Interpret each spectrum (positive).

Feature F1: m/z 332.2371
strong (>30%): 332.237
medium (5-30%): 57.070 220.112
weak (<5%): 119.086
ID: Ion C24H30N+, likely [M+H]+ of C24H29N; structure open. RT 21.9 min.
Structure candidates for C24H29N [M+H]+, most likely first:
N-[2-(2,4,4-trimethylpentan-2-yl)phenyl]naphthalen-1-amine, CC(C)(C)CC(C)(C)c1ccccc1Nc1cccc2ccccc12: 0.39
2-(2,3-ditert-butylphenyl)-1-phenylpyrrole, CC(C)(C)c1cccc(-c2cccn2-c2ccccc2)c1C(C)(C)C: 0.04
not listed: 0.57

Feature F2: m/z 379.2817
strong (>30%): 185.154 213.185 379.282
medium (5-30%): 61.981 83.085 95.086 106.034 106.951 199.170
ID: Ion C21H40NaO4+, likely [M+Na]+ of C21H40O4; structure open. Likely class: Fatty Acyls. RT 22.4 min.
Structure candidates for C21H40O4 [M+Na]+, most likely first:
3-octanoyloxypropyl decanoate, CCCCCCCCCC(=O)OCCCOC(=O)CCCCCCC: 0.45
1-octanoyloxypropan-2-yl decanoate, CCCCCCCCCC(=O)OC(C)COC(=O)CCCCCCC: 0.21
2-octanoyloxypropyl decanoate, CCCCCCCCCC(=O)OCC(C)OC(=O)CCCCCCC: 0.12
not listed: 0.22

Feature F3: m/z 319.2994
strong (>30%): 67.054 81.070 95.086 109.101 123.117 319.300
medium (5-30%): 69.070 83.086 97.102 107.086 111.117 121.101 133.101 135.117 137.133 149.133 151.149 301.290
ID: The ion is C22H39O+. Likely class: Fatty Acyls. RT 22.7 min.

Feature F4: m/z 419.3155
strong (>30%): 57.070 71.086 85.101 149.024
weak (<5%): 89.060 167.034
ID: The ion is best explained as C26H43O4+. RT 23.0 min.

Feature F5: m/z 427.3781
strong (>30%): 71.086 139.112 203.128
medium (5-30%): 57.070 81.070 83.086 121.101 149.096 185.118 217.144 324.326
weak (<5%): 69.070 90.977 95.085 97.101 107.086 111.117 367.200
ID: Ion C26H51O4+, likely [M+H]+ of C26H50O4; structure open. Likely class: Fatty Acyls. RT 24.2 min.
Structure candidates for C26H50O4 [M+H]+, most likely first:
bis (2ethylhexyl) sebacate, CCCCC(CC)COC(=O)CCCCCCCCC(=O)OCC(CC)CCCC: 0.30
Dioctyl sebacate, CCCCCCCCOC(=O)CCCCCCCCC(=O)OCCCCCCCC: 0.15
bis(6-methylheptyl) decanedioate, CC(C)CCCCCOC(=O)CCCCCCCCC(=O)OCCCCCC(C)C: 0.05
bis(2,2,4-trimethylpentyl) decanedioate, CC(C)CC(C)(C)COC(=O)CCCCCCCCC(=O)OCC(C)(C)CC(C)C: 0.03
not listed: 0.47

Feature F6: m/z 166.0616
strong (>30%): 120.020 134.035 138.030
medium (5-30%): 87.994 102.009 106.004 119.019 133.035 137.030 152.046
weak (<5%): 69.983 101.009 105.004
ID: Ion C7H8N3O2+, likely [M+H]+ of C7H7N3O2; structure open. RT 24.5 min.

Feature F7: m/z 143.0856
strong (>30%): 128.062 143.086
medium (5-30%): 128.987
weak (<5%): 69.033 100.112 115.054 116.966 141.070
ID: The ion is C11H11+. RT 28.5 min.

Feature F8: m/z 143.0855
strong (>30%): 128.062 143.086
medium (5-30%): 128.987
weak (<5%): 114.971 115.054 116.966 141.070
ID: The ion is C11H11+. RT 29.3 min.

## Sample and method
Acquired on: Q Exactive HF
Study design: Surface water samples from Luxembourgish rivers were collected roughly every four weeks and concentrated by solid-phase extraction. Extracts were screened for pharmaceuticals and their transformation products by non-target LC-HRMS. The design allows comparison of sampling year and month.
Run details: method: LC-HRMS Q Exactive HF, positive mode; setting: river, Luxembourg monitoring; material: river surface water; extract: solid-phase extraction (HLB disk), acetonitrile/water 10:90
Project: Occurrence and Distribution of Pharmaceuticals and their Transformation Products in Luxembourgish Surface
